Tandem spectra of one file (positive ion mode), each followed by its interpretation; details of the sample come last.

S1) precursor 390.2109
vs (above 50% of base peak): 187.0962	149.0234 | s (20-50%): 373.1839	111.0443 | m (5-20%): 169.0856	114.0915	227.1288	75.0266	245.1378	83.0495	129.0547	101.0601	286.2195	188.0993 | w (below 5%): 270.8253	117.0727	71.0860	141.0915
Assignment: Composition C18H32NO8+; not identified further. RT = 529 s.
Annotated peaks: 83.0495 = C5H7O+; 101.0601 = C5H9O2+; 111.0443 = C6H7O2+; 129.0547 = C6H9O3+; 149.0234 = C8H5O3+; 169.0856 = C9H13O3+; 187.0962 = C9H15O4+; 245.1378 = C12H21O5+; 373.1839 = C18H29O8+ (NH3 lost)

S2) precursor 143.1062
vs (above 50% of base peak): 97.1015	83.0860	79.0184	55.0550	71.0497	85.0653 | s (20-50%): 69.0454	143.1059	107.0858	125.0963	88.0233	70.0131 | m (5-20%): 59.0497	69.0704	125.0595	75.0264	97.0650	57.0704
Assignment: C8H15O2+; most likely C8H14O2 as [M+H]+. No structure assigned. RT = 540 s.
Chance of each structure for C8H14O2 [M+H]+: CCCC1CCCC(=O)O1 0.15; Cyclohexyl acetate, CC(=O)OC1CCCCC1 0.07; hex-2-enyl acetate, CCCC=CCOC(C)=O 0.03; something else 0.75
Annotated peaks: 55.0550 = C4H7+ (C4H8O2 lost); 57.0704 = C4H9+ (C4H6O2 lost); 59.0497 = C3H7O+ (C5H8O lost); 69.0704 = C5H9+ (C3H6O2 lost); 71.0497 = C4H7O+ (C4H8O lost); 83.0860 = C6H11+ (C2H4O2 lost); 85.0653 = C5H9O+ (C3H6O lost); 97.0650 = C6H9O+ (C2H6O lost); 97.1015 = C7H13+ (CH2O2 lost); 107.0858 = C8H11+ (2 H2O lost); 125.0963 = C8H13O+ (H2O lost); 143.1059 = precursor

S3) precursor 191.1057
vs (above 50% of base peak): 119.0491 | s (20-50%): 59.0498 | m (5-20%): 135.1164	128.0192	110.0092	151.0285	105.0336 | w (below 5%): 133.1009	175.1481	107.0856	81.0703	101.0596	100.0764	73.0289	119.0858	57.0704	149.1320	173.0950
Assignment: Ion formula probably C12H15O2+. RT = 531 s.
Annotated peaks: 59.0498 = C3H7O+; 81.0703 = C6H9+; 101.0596 = C5H9O2+ (C7H6 lost); 105.0336 = C7H5O+ (C5H10O lost); 107.0856 = C8H11+ (C4H4O2 lost); 119.0491 = C8H7O+ (C4H8O lost); 133.1009 = C10H13+ (C2H2O2 lost); 135.1164 = C10H15+ (C2O2 lost)

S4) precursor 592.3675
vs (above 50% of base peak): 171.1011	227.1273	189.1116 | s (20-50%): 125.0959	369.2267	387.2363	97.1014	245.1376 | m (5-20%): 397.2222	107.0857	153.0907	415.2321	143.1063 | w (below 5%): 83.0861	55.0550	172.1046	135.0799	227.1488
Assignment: C29H54NO11+; most likely C29H50O11 as [M+NH4]+. No structure assigned. RT = 535 s.
Annotated peaks: 55.0550 = C4H7+; 83.0861 = C6H11+; 97.1014 = C7H13+; 107.0857 = C8H11+; 125.0959 = C8H13O+; 143.1063 = C8H15O2+; 153.0907 = C9H13O2+; 171.1011 = C9H15O3+; 189.1116 = C9H17O4+; 227.1273 = C12H19O4+; 245.1376 = C12H21O5+; 369.2267 = C20H33O6+; 387.2363 = C20H35O7+; 415.2321 = C21H35O8+

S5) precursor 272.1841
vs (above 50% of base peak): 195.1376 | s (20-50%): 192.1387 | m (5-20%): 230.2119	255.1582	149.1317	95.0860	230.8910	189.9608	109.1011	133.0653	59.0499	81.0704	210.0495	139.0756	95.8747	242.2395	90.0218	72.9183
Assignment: Composition C14H26NO4+; not identified further. RT = 525 s.
Annotated peaks: 59.0499 = C3H7O+; 81.0704 = C6H9+; 95.0860 = C7H11+; 109.1011 = C8H13+; 133.0653 = C9H9O+; 139.0756 = C8H11O2+; 149.1317 = C11H17+; 192.1387 = C12H18NO+ (C2H8O3 lost); 195.1376 = C12H19O2+ (C2H7NO2 lost); 255.1582 = C14H23O4+ (NH3 lost)

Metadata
Organisms in the study include: Bacteria, Fungi
MS platform: Q Exactive Plus
Sample: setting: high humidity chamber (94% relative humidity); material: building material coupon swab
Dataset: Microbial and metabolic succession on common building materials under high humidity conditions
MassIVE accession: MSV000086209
